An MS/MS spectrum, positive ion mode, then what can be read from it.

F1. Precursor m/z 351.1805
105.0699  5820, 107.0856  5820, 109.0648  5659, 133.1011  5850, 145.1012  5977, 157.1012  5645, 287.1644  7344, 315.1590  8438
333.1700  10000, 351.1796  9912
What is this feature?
Composition C19H27O6+; not identified further. RT = 7.0 min.
Annotated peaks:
  105.0699: C8H9+
  107.0856: C8H11+
  109.0648: C7H9O+
  133.1011: C10H13+
  145.1012: C11H13+
  157.1012: C12H13+
  287.1644: C18H23O3+ (loss of CH2O2 + H2O)
  315.1590: C19H23O4+ (loss of 2 H2O)
  333.1700: C19H25O5+ (loss of H2O)
  351.1796: precursor

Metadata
Source given for the study: environmental samples
Mass spectrometer: Q Exactive
Study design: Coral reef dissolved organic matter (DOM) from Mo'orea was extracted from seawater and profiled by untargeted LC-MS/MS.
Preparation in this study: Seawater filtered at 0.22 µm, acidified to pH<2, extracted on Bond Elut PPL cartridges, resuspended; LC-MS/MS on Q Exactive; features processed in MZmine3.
Setting: coral reef, Mo'orea
Method: Q Exactive LC-MS/MS, PPL extract
Material: seawater DOM (PPL extract)
Title: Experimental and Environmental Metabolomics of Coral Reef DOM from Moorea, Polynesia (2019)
